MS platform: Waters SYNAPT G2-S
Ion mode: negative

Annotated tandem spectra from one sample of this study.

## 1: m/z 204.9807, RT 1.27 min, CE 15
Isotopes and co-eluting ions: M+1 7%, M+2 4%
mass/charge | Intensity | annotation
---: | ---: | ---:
57.035 | 7 | C3H5O-
79.020 | 4 | C5H3O-
83.014 | 6 | C4H3O2-
101.026 | 8 | 
107.034 | 7 | 
123.006 | 6 | 
125.024 | 100 | C6H5O3-
173.007 | 6 | 
204.982 | 4 | precursor
Assignment: C6H5O6S-; most likely C6H6O6S as [M-H]-. No structure assigned. Class: Organic sulfuric acids and derivatives. (p = 0.95).
Possible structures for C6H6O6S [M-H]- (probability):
- Pyrogallol-2-O-sulfate, O=S(=O)(O)Oc1c(O)cccc1O 0.06
- 4-hydroxycatechol sulfate, O=S(=O)(O)Oc1cc(O)ccc1O 0.06
- Pyrogallol-1-O-sulphate, O=S(=O)(O)Oc1cccc(O)c1O 0.04
- (3,4-dihydroxyphenyl) hydrogen sulfate, O=S(=O)(O)Oc1ccc(O)c(O)c1 (in silico) 0.04
- other 0.80

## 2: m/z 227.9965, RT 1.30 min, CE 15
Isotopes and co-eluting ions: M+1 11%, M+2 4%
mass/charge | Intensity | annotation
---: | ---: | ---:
71.937 | 6 | 
90.035 | 8 | C6H4N-
92.052 | 5 | 
102.947 | 6 | 
120.045 | 26 | C7H6NO-
136.918 | 7 | 
141.066 | 18 | 
142.011 | 8 | 
145.097 | 6 | 
148.039 | 100 | C8H6NO2-
149.043 | 5 | 
151.001 | 5 | 
152.072 | 46 | 
185.055 | 8 | 
187.108 | 20 | 
227.995 | 11 | precursor
Assignment: C8H6NO5S-; most likely C8H7NO5S as [M-H]-. No structure assigned. (p = 0.92).
Possible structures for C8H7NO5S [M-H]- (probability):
- 3-hydroxyindolin-2-one sulfate, O=S(=O)(O)OC1C(O)=Nc2ccccc21 0.13
- (2-oxo-1,3-dihydroindol-5-yl) hydrogen sulfate, O=C1Cc2cc(OS(=O)(=O)O)ccc2N1 0.05
- (5-hydroxy-1H-indol-6-yl) hydrogen sulfate, O=S(=O)(O)Oc1cc2[nH]ccc2cc1O 0.04
- O=C1Cc2ccc(OS(=O)(=O)O)cc2N1 (in silico) 0.03
- other 0.75

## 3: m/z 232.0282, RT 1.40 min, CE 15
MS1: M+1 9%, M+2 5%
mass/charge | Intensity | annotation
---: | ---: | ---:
65.039 | 4 | C5H5-
109.028 | 8 | 
122.037 | 21 | 
134.063 | 16 | 
137.048 | 9 | 
140.012 | 5 | 
145.942 | 3 | 
147.047 | 8 | 
151.053 | 3 | 
152.072 | 100 | C8H10NO2-
153.019 | 14 | C7H5O4-
153.024 | 10 | 
153.074 | 9 | 
154.024 | 5 | 
160.179 | 13 | 
167.022 | 4 | 
190.019 | 4 | 
232.030 | 10 | precursor
Assignment: C8H10NO5S-; most likely C8H11NO5S as [M-H]-. No structure assigned. (p = 0.96).
Possible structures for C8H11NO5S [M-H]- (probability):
- [3-(2-amino-1-hydroxyethyl)phenyl] hydrogen sulfate, NCC(O)c1cccc(OS(=O)(=O)O)c1 0.08
- dopamine 3-O-sulfate, NCCc1ccc(O)c(OS(=O)(=O)O)c1 0.07
- dopamine 4-O-sulfate, NCCc1ccc(OS(=O)(=O)O)c(O)c1 0.07
- other 0.78
